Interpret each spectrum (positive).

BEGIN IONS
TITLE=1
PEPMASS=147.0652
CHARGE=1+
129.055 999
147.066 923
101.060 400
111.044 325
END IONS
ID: Composition C6H11O4+; not identified further. Class: Fatty Acyls. Confidence 1.00. RT = 0.8 min.
Annotated peaks: m/z 147.066 C6H11O4+ (precursor); m/z 129.055 C6H9O3+ (loss of H2O); m/z 111.044 C6H7O2+ (loss of 2 H2O); m/z 101.060 C5H9O2+ (loss of CH2O2)

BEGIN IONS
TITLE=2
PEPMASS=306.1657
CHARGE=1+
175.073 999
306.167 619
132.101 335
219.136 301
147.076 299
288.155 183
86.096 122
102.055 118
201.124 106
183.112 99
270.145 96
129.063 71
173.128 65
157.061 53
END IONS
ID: C12H24N3O6+; most likely C12H23N3O6 as [M+H]+. No structure assigned. Class: Polypeptides. Confidence 0.98. RT = 0.8 min.
Annotated peaks: m/z 306.167 C12H24N3O6+ (precursor); m/z 288.155 C12H22N3O5+ (loss of H2O); m/z 270.145 C12H20N3O4+ (loss of 2 H2O); m/z 201.124 C9H17N2O3+; m/z 183.112 C9H15N2O2+; m/z 175.073 C9H9N3O+•; m/z 173.128 C8H17N2O2+; m/z 157.061 C6H9N2O3+; m/z 147.076 C5H11N2O3+; m/z 132.101 C6H14NO2+; m/z 102.055 C4H8NO2+; m/z 86.096 C5H12N+
Candidates for C12H23N3O6 [M+H]+, with the chance of each: 0.30 Ser-Ser-Leu, CC(C)CC(NC(=O)C(CO)NC(=O)C(N)CO)C(=O)O; 0.11 Ser-Ser-Ile, CCC(C)C(NC(=O)C(CO)NC(=O)C(N)CO)C(=O)O; 0.59 none of these

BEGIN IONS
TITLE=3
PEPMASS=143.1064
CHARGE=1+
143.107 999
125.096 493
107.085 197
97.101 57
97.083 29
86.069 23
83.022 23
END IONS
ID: C8H15O2+; most likely C8H14O2 as [M+H]+. No structure assigned. Class: Lactones. Confidence 0.95. RT = 0.9 min.
Annotated peaks: m/z 143.107 C8H15O2+ (precursor); m/z 125.096 C8H13O+ (loss of H2O); m/z 107.085 C8H11+ (loss of 2 H2O); m/z 97.101 C7H13+ (loss of CH2O2)
Candidates for C8H14O2 [M+H]+, with the chance of each: 0.20 CCCC1CCCC(=O)O1; 0.12 gamma-Octanolactone, CCCCC1CCC(=O)O1; 0.68 none of these

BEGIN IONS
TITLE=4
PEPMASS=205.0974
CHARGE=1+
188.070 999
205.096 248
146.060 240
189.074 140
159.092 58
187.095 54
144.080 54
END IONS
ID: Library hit: Tryptophan; C11H12N2O2; [M+H]+; NC(Cc1c[nH]c2ccccc12)C(=O)O. Could also be O=C(O)CNCc1c[nH]c2ccccc12. Compound class: Organoheterocyclic compounds / Indoles and derivatives. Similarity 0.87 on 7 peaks. RT = 0.9 min.
Annotated peaks: m/z 205.096 C11H13N2O2+ (precursor); m/z 188.070 C11H10NO2+ (loss of NH3); m/z 159.092 C10H11N2+ (loss of CH2O2); m/z 146.060 C9H8NO+ (loss of C2H5NO); m/z 144.080 C10H10N+ (loss of CH3NO2)

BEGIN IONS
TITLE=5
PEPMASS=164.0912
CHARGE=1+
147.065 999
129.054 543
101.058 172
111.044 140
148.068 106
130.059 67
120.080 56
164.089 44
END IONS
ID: C6H14NO4+; most likely C6H10O4 as [M+NH4]+. No structure assigned. Confidence 1.00. RT = 0.9 min.
Annotated peaks: m/z 147.065 C6H11O4+ (loss of NH3); m/z 129.054 C6H9O3+ (loss of H2O + NH3); m/z 111.044 C6H7O2+ (loss of 2 H2O + NH3); m/z 101.058 C5H9O2+ (loss of CH5NO2)
Candidates for C6H10O4 [M+NH4]+, with the chance of each: 0.48 adipic acid, O=C(O)CCCCC(=O)O; 0.06 2,2-Dimethylsuccinic acid, CC(C)(CC(=O)O)C(=O)O; 0.06 3-Methylglutaric acid, CC(CC(=O)O)CC(=O)O; 0.06 2,3-dimethylsuccinic acid, CC(C(=O)O)C(C)C(=O)O; 0.05 2-Methylglutaric acid, CC(CCC(=O)O)C(=O)O; 0.29 none of these

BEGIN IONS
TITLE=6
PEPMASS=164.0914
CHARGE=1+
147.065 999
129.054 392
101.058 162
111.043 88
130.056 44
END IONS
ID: C6H14NO4+; most likely C6H10O4 as [M+NH4]+. No structure assigned. Confidence 1.00. RT = 1.0 min.
Annotated peaks: m/z 147.065 C6H11O4+ (loss of NH3); m/z 129.054 C6H9O3+ (loss of H2O + NH3); m/z 101.058 C5H9O2+ (loss of CH5NO2)
Candidates for C6H10O4 [M+NH4]+, with the chance of each: 0.48 adipic acid, O=C(O)CCCCC(=O)O; 0.06 2,2-Dimethylsuccinic acid, CC(C)(CC(=O)O)C(=O)O; 0.06 3-Methylglutaric acid, CC(CC(=O)O)CC(=O)O; 0.06 2,3-dimethylsuccinic acid, CC(C(=O)O)C(C)C(=O)O; 0.05 2-Methylglutaric acid, CC(CCC(=O)O)C(=O)O; 0.29 none of these

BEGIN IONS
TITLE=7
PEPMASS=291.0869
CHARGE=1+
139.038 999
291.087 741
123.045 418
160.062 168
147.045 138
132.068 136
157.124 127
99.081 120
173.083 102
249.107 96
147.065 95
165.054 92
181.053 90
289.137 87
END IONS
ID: Composition C15H15O6+; not identified further. Confidence 1.00. RT = 1.0 min.
Annotated peaks: m/z 291.087 C15H15O6+ (precursor); m/z 165.054 C9H9O3+; m/z 147.045 C9H7O2+; m/z 139.038 C7H7O3+; m/z 123.045 C7H7O2+
Candidates for C15H14O6 [M+H]+, with the chance of each: 0.26 epicatechin, Oc1cc(O)c2c(c1)OC(c1ccc(O)c(O)c1)C(O)C2; 0.05 3`,4,4`,5,7-Pentahydroxyflavan, Oc1cc(O)c2c(c1)OC(c1ccc(O)c(O)c1)CC2O; 0.69 none of these

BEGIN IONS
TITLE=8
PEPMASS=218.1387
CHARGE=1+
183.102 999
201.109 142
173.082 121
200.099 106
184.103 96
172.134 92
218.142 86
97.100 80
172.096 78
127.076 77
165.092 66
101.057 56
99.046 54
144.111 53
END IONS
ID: Composition C10H20NO4+; not identified further. Confidence 0.99. RT = 1.1 min.
Annotated peaks: m/z 183.102 C10H15O3+ (loss of H2O + NH3); m/z 173.082 C8H13O4+ (loss of C2H7N); m/z 172.134 C9H18NO2+ (loss of CH2O2); m/z 172.096 C8H14NO3+ (loss of C2H6O); m/z 165.092 C10H13O2+ (loss of 2 H2O + NH3); m/z 127.076 C7H11O2+ (loss of C3H9NO2)

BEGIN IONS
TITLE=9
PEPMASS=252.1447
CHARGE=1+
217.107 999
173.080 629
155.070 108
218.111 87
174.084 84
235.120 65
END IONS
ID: C10H22NO6+; most likely C10H18O6 as [M+NH4]+. No structure assigned. Confidence 0.99. RT = 1.8 min.
Annotated peaks: m/z 217.107 C10H17O5+ (loss of H2O + NH3); m/z 173.080 C8H13O4+ (loss of C2H9NO2); m/z 155.070 C8H11O3+ (loss of C2H11NO3)
Candidates for C10H18O6 [M+NH4]+, with the chance of each: 0.43 6-[2-(2-hydroxyethoxy)ethoxy]-6-oxohexanoic acid, O=C(O)CCCCC(=O)OCCOCCO; 0.16 bis(2-hydroxyethyl) hexanedioate, O=C(CCCCC(=O)OCCO)OCCO; 0.04 bis(2-hydroxyethyl) 2,3-dimethylbutanedioate, CC(C(=O)OCCO)C(C)C(=O)OCCO; 0.03 CC(=COCCOCCO)C(=O)OCCO; 0.34 none of these

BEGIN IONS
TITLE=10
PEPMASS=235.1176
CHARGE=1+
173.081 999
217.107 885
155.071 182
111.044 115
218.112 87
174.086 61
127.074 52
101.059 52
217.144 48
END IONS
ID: Composition C10H19O6+; not identified further. Another ion of the same compound would help confirm this. Confidence 0.93. RT = 1.9 min.
Annotated peaks: m/z 217.107 C10H17O5+ (loss of H2O); m/z 173.081 C8H13O4+ (loss of C2H6O2); m/z 111.044 C6H7O2+; m/z 101.059 C5H9O2+

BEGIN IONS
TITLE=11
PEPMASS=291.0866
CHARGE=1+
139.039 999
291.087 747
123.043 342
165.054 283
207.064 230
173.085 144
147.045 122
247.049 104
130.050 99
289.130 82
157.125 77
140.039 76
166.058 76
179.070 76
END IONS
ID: Composition C15H15O6+; not identified further. Class: Flavonoids. Confidence 1.00. RT = 1.9 min.
Annotated peaks: m/z 291.087 C15H15O6+ (precursor); m/z 207.064 C11H11O4+ (loss of C4H4O2); m/z 179.070 C10H11O3+; m/z 165.054 C9H9O3+; m/z 147.045 C9H7O2+; m/z 139.039 C7H7O3+
Candidates for C15H14O6 [M+H]+, with the chance of each: 0.35 epicatechin, Oc1cc(O)c2c(c1)OC(c1ccc(O)c(O)c1)C(O)C2; 0.04 3`,4,4`,5,7-Pentahydroxyflavan, Oc1cc(O)c2c(c1)OC(c1ccc(O)c(O)c1)CC2O; 0.03 O=C1C=CC(C2Oc3cc(O)cc(O)c3CC2O)CC1=O; 0.58 none of these

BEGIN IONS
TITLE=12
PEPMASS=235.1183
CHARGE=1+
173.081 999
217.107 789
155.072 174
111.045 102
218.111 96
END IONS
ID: C10H19O6+; most likely C10H18O6 as [M+H]+. No structure assigned. Confidence 0.99. RT = 1.9 min.
Annotated peaks: m/z 217.107 C10H17O5+ (loss of H2O); m/z 173.081 C8H13O4+ (loss of C2H6O2); m/z 111.045 C6H7O2+
Candidates for C10H18O6 [M+H]+, with the chance of each: 0.26 bis(2-hydroxyethyl) hexanedioate, O=C(CCCCC(=O)OCCO)OCCO; 0.13 6-[2-(2-hydroxyethoxy)ethoxy]-6-oxohexanoic acid, O=C(O)CCCCC(=O)OCCOCCO; 0.61 none of these

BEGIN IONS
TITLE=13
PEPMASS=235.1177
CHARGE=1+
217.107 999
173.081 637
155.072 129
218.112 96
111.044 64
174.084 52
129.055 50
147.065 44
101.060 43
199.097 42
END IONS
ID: Composition C10H19O6+; not identified further. Confidence 1.00. RT = 2.1 min.
Annotated peaks: m/z 217.107 C10H17O5+ (loss of H2O); m/z 199.097 C10H15O4+ (loss of 2 H2O); m/z 173.081 C8H13O4+ (loss of C2H6O2); m/z 147.065 C6H11O4+ (loss of C4H8O2); m/z 129.055 C6H9O3+; m/z 111.044 C6H7O2+; m/z 101.060 C5H9O2+

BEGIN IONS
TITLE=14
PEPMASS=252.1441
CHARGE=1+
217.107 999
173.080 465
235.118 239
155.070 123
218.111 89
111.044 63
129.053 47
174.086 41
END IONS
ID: C10H22NO6+; most likely C10H18O6 as [M+NH4]+. No structure assigned. Confidence 1.00. RT = 2.1 min.
Annotated peaks: m/z 235.118 C10H19O6+ (loss of NH3); m/z 217.107 C10H17O5+ (loss of H2O + NH3); m/z 173.080 C8H13O4+ (loss of C2H9NO2); m/z 155.070 C8H11O3+ (loss of C2H11NO3); m/z 129.053 C6H9O3+; m/z 111.044 C6H7O2+
Candidates for C10H18O6 [M+NH4]+, with the chance of each: 0.43 6-[2-(2-hydroxyethoxy)ethoxy]-6-oxohexanoic acid, O=C(O)CCCCC(=O)OCCOCCO; 0.16 bis(2-hydroxyethyl) hexanedioate, O=C(CCCCC(=O)OCCO)OCCO; 0.04 bis(2-hydroxyethyl) 2,3-dimethylbutanedioate, CC(C(=O)OCCO)C(C)C(=O)OCCO; 0.03 CC(=COCCOCCO)C(=O)OCCO; 0.34 none of these

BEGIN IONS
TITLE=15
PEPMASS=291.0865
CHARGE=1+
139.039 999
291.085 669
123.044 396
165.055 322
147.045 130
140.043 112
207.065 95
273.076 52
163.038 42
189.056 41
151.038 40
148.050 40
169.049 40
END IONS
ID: C15H14O6, seen as [M+H]+. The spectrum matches epicatechin, Oc1cc(O)c2c(c1)OC(c1ccc(O)c(O)c1)C(O)C2 (MSI level 2). The spectrum does not separate it from 3`,4,4`,5,7-Pentahydroxyflavan (Oc1cc(O)c2c(c1)OC(c1ccc(O)c(O)c1)CC2O). (Flavonoids). RT = 2.1 min.
Annotated peaks: m/z 291.085 C15H15O6+ (precursor); m/z 273.076 C15H13O5+ (loss of H2O); m/z 207.065 C11H11O4+ (loss of C4H4O2); m/z 189.056 C11H9O3+; m/z 169.049 C8H9O4+; m/z 165.055 C9H9O3+; m/z 163.038 C9H7O3+; m/z 151.038 C8H7O3+; m/z 147.045 C9H7O2+; m/z 139.039 C7H7O3+; m/z 123.044 C7H7O2+

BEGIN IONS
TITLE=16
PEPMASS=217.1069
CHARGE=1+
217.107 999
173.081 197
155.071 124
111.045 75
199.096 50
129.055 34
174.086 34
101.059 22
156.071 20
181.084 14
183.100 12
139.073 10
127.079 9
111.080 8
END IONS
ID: Composition C10H17O5+; not identified further. Another ion of the same compound would help confirm this. Confidence 0.92. RT = 2.1 min.
Annotated peaks: m/z 217.107 C10H17O5+ (precursor); m/z 199.096 C10H15O4+ (loss of H2O); m/z 173.081 C8H13O4+ (loss of C2H4O); m/z 155.071 C8H11O3+ (loss of C2H6O2); m/z 129.055 C6H9O3+ (loss of C4H8O2); m/z 111.080 C7H11O+; m/z 111.045 C6H7O2+; m/z 101.059 C5H9O2+

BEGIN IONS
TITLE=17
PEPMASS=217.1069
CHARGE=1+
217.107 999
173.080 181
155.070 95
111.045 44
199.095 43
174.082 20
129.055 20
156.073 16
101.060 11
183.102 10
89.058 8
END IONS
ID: Composition C10H17O5+; not identified further. Another ion of the same compound would help confirm this. Confidence 0.96. RT = 2.1 min.
Annotated peaks: m/z 217.107 C10H17O5+ (precursor); m/z 199.095 C10H15O4+ (loss of H2O); m/z 173.080 C8H13O4+ (loss of C2H4O); m/z 155.070 C8H11O3+ (loss of C2H6O2); m/z 129.055 C6H9O3+ (loss of C4H8O2); m/z 111.045 C6H7O2+; m/z 101.060 C5H9O2+

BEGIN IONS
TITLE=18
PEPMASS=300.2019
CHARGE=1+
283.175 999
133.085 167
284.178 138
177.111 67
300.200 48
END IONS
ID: [M+NH4]+ of C12H26O7: Hexaethylene glycol, OCCOCCOCCOCCOCCOCCO. Class: Organooxygen compounds. Confidence 0.96. RT = 2.1 min.
Annotated peaks: m/z 300.200 C12H30NO7+ (precursor); m/z 283.175 C12H27O7+ (loss of NH3); m/z 133.085 C6H13O3+ from *CCOCCOCCO
Candidates for C12H26O7 [M+NH4]+, with the chance of each: 0.96 Hexaethylene glycol, OCCOCCOCCOCCOCCOCCO; 0.04 none of these

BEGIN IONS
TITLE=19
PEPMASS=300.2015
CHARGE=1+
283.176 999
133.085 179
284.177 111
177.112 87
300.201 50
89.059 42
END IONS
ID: [M+NH4]+ of C12H26O7: Hexaethylene glycol, OCCOCCOCCOCCOCCOCCO. Class: Organooxygen compounds. Confidence 0.95. RT = 2.2 min.
Annotated peaks: m/z 300.201 C12H30NO7+ (precursor); m/z 283.176 C12H27O7+ (loss of NH3); m/z 133.085 C6H13O3+ from *CCOCCOCCO; m/z 89.059 C4H9O2+ from *CCOCCO
Candidates for C12H26O7 [M+NH4]+, with the chance of each: 0.95 Hexaethylene glycol, OCCOCCOCCOCCOCCOCCO; 0.05 none of these

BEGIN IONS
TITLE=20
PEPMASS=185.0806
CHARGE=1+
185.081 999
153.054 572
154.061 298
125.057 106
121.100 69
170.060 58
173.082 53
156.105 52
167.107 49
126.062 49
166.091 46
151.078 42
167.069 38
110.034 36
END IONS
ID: Composition C9H13O4+; not identified further. May be an in-source fragment. Confidence 1.00. RT = 2.2 min.
Annotated peaks: m/z 185.081 C9H13O4+ (precursor); m/z 167.069 C9H11O3+ (loss of H2O); m/z 154.061 C8H10O3+•; m/z 153.054 C8H9O3+ (loss of CH4O)

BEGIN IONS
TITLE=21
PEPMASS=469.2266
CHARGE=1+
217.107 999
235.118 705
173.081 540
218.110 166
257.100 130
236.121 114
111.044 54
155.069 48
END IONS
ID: Composition C20H37O12+; not identified further. Confidence 0.96. RT = 2.2 min.
Annotated peaks: m/z 235.118 C10H19O6+; m/z 217.107 C10H17O5+; m/z 173.081 C8H13O4+; m/z 111.044 C6H7O2+

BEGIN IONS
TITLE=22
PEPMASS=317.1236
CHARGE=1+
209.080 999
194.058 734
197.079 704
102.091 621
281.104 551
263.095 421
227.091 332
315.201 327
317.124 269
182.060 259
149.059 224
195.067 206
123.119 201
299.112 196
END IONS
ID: Composition C14H21O8+; not identified further. May be an in-source fragment. Confidence 0.94. RT = 2.3 min.
Annotated peaks: m/z 317.124 C14H21O8+ (precursor); m/z 299.112 C14H19O7+ (loss of H2O); m/z 227.091 C11H15O5+ (loss of C3H6O3); m/z 209.080 C11H13O4+; m/z 197.079 C10H13O4+; m/z 194.058 C10H10O4+•; m/z 149.059 C9H9O2+

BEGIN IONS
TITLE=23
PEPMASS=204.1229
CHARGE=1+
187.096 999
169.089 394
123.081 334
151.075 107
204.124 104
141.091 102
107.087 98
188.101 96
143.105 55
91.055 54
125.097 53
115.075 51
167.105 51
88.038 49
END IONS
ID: C9H18NO4+; most likely C9H14O4 as [M+NH4]+. No structure assigned. Confidence 0.93. RT = 2.3 min.
Annotated peaks: m/z 204.124 C9H18NO4+ (precursor); m/z 187.096 C9H15O4+ (loss of NH3); m/z 151.075 C9H11O2+ (loss of 2 H2O + NH3); m/z 141.091 C8H13O2+ (loss of CH5NO2); m/z 125.097 C8H13O+ (loss of CH5NO3); m/z 123.081 C8H11O+ (loss of CH7NO3); m/z 115.075 C6H11O2+ (loss of C3H7NO2)
Candidates for C9H14O4 [M+NH4]+, with the chance of each: 0.12 5-(2-Methylpropyl)tetrahydro-2-oxo-3-furancarboxylic acid, CC(C)CC1CC(C(=O)O)C(=O)O1; 0.05 5-Butyltetrahydro-2-oxo-3-furancarboxylic acid, CCCCC1CC(C(=O)O)C(=O)O1; 0.03 3-(Carboxymethyl)-2,2-dimethylcyclobutanecarboxylic acid, CC1(C)C(CC(=O)O)CC1C(=O)O; 0.03 4-butyl-5-oxooxolane-2-carboxylic acid, CCCCC1CC(C(=O)O)OC1=O; 0.77 none of these

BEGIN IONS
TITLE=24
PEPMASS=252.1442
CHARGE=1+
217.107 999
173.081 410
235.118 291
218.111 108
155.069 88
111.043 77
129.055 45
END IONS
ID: C10H22NO6+; most likely C10H18O6 as [M+NH4]+. No structure assigned. Confidence 1.00. RT = 2.3 min.
Annotated peaks: m/z 235.118 C10H19O6+ (loss of NH3); m/z 217.107 C10H17O5+ (loss of H2O + NH3); m/z 173.081 C8H13O4+ (loss of C2H9NO2); m/z 155.069 C8H11O3+ (loss of C2H11NO3); m/z 129.055 C6H9O3+; m/z 111.043 C6H7O2+
Candidates for C10H18O6 [M+NH4]+, with the chance of each: 0.43 6-[2-(2-hydroxyethoxy)ethoxy]-6-oxohexanoic acid, O=C(O)CCCCC(=O)OCCOCCO; 0.16 bis(2-hydroxyethyl) hexanedioate, O=C(CCCCC(=O)OCCO)OCCO; 0.04 bis(2-hydroxyethyl) 2,3-dimethylbutanedioate, CC(C(=O)OCCO)C(C)C(=O)OCCO; 0.03 CC(=COCCOCCO)C(=O)OCCO; 0.34 none of these

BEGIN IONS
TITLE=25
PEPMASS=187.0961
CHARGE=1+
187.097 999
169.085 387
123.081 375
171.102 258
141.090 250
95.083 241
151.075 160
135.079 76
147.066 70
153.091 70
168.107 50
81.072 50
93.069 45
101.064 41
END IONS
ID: C9H15O4+; most likely C9H14O4 as [M+H]+. No structure assigned. Confidence 0.91. RT = 2.4 min.
Annotated peaks: m/z 187.097 C9H15O4+ (precursor); m/z 169.085 C9H13O3+ (loss of H2O); m/z 151.075 C9H11O2+ (loss of 2 H2O); m/z 141.090 C8H13O2+ (loss of CH2O2); m/z 123.081 C8H11O+ (loss of CH2O2 + H2O); m/z 93.069 C7H9+ (loss of C2H6O4)

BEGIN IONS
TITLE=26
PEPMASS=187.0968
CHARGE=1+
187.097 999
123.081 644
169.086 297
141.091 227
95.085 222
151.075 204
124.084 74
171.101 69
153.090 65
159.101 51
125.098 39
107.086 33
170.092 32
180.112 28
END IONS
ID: C9H15O4+; most likely C9H14O4 as [M+H]+. No structure assigned. Confidence 0.93. RT = 2.5 min.
Annotated peaks: m/z 187.097 C9H15O4+ (precursor); m/z 169.086 C9H13O3+ (loss of H2O); m/z 159.101 C8H15O3+ (loss of CO); m/z 151.075 C9H11O2+ (loss of 2 H2O); m/z 141.091 C8H13O2+ (loss of CH2O2); m/z 123.081 C8H11O+ (loss of CH2O2 + H2O); m/z 107.086 C8H11+ (loss of CH4O4); m/z 95.085 C7H11+ (loss of C2H4O4)
Candidates for C9H14O4 [M+H]+, with the chance of each: 0.06 3-(7-oxooxepan-2-yl)propanoic acid, O=C(O)CCC1CCCCC(=O)O1; 0.94 none of these

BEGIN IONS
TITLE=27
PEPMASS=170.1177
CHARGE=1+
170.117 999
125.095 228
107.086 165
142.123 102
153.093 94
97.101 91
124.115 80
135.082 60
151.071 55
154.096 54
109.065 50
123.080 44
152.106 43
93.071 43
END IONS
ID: Composition C9H16NO2+; not identified further. Confidence 1.00. RT = 2.6 min.
Annotated peaks: m/z 170.117 C9H16NO2+ (precursor); m/z 152.106 C9H14NO+ (loss of H2O); m/z 142.123 C8H16NO+ (loss of CO); m/z 125.095 C8H13O+ (loss of CH3NO); m/z 123.080 C8H11O+ (loss of CH5NO); m/z 109.065 C7H9O+ (loss of C2H7NO); m/z 107.086 C8H11+ (loss of CH5NO2); m/z 97.101 C7H13+ (loss of C2H3NO2)

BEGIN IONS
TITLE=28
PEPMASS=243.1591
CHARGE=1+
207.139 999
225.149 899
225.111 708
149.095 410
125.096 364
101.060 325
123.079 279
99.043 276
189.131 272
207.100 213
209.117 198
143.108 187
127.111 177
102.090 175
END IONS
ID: Composition C13H23O4+; not identified further. Confidence 0.98. RT = 2.6 min.
Annotated peaks: m/z 225.149 C13H21O3+ (loss of H2O); m/z 209.117 C12H17O3+ (loss of CH6O); m/z 207.139 C13H19O2+ (loss of 2 H2O); m/z 149.095 C10H13O+ (loss of C3H10O3); m/z 127.111 C8H15O+; m/z 125.096 C8H13O+; m/z 123.079 C8H11O+; m/z 101.060 C5H9O2+; m/z 99.043 C5H7O2+

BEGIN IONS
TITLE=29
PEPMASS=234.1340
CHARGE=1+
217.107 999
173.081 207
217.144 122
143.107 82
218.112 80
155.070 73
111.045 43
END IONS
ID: Composition C10H20NO5+; not identified further. Confidence 1.00. RT = 2.7 min.
Annotated peaks: m/z 217.107 C10H17O5+ (loss of NH3); m/z 173.081 C8H13O4+ (loss of C2H7NO); m/z 155.070 C8H11O3+ (loss of C2H9NO2); m/z 143.107 C8H15O2+ (loss of C2H5NO3); m/z 111.045 C6H7O2+

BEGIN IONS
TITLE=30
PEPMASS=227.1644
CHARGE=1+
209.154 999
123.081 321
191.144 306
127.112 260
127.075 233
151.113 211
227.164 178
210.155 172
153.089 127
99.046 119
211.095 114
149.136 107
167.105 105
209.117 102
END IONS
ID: C13H23O3+; most likely C13H22O3 as [M+H]+. No structure assigned. Confidence 0.91. RT = 2.8 min.
Annotated peaks: m/z 227.164 C13H23O3+ (precursor); m/z 209.154 C13H21O2+ (loss of H2O); m/z 191.144 C13H19O+ (loss of 2 H2O); m/z 151.113 C10H15O+ (loss of C3H8O2); m/z 127.112 C8H15O+; m/z 127.075 C7H11O2+; m/z 123.081 C8H11O+

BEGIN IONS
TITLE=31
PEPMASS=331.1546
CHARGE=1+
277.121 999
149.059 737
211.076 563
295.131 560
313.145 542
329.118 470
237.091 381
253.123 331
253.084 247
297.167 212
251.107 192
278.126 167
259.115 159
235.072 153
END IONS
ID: C19H23O5+; most likely C19H22O5 as [M+H]+. No structure assigned. Confidence 0.95. RT = 2.8 min.
Annotated peaks: m/z 313.145 C19H21O4+ (loss of H2O); m/z 295.131 C19H19O3+ (loss of 2 H2O); m/z 277.121 C19H17O2+ (loss of 3 H2O); m/z 253.123 C17H17O2+ (loss of C2H6O3); m/z 253.084 C16H13O3+ (loss of C3H10O2); m/z 251.107 C17H15O2+ (loss of C2H8O3); m/z 237.091 C16H13O2+ (loss of C3H10O3); m/z 211.076 C14H11O2+; m/z 149.059 C9H9O2+
Candidates for C19H22O5 [M+H]+, with the chance of each: 0.24 Oc1ccc2cc1-c1cc(ccc1O)CC(O)C(O)CCC(O)C2; 0.09 Oc1ccc2cc1-c1cc(ccc1O)CC(O)C(O)CC(O)CC2; 0.67 none of these

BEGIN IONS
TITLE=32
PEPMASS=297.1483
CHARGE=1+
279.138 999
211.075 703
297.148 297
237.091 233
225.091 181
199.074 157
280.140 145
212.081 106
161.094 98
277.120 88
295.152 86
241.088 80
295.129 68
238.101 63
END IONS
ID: C19H21O3+; most likely C19H20O3 as [M+H]+. No structure assigned. Confidence 0.95. RT = 2.8 min.
Annotated peaks: m/z 297.148 C19H21O3+ (precursor); m/z 279.138 C19H19O2+ (loss of H2O); m/z 237.091 C16H13O2+ (loss of C3H8O); m/z 225.091 C15H13O2+ (loss of C4H8O); m/z 211.075 C14H11O2+ (loss of C5H10O); m/z 199.074 C13H11O2+ (loss of C6H10O)
Candidates for C19H20O3 [M+H]+, with the chance of each: 0.11 Acerogenin L, O=C1CCCCc2ccc(cc2)Oc2cc(ccc2O)CC1; 0.05 Oc1ccc2cc1Oc1ccc(cc1)CCC(O)CCC=C2 (in silico); 0.84 none of these

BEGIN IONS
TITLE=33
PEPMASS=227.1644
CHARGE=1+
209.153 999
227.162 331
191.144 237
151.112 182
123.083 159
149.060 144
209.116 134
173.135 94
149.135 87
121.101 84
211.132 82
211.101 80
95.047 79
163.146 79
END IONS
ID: Composition C13H23O3+; not identified further. Confidence 0.99. RT = 2.9 min.
Annotated peaks: m/z 227.162 C13H23O3+ (precursor); m/z 211.132 C12H19O3+ (loss of CH4); m/z 209.153 C13H21O2+ (loss of H2O); m/z 191.144 C13H19O+ (loss of 2 H2O); m/z 151.112 C10H15O+ (loss of C3H8O2); m/z 121.101 C9H13+

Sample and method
Source given for the study: Homo sapiens
MS platform: maXis
Preparation in this study: Skin swabs extracted and analysed by untargeted LC-MS/MS on a maXis QTOF instrument.
Study design: Skin swabs from people with psoriasis and healthy volunteers were sampled at several body sites (leg, arm, back, hand) to map skin molecules. The design compares psoriasis with healthy skin and includes swab blanks, buffer blanks and QC mixes.
Project: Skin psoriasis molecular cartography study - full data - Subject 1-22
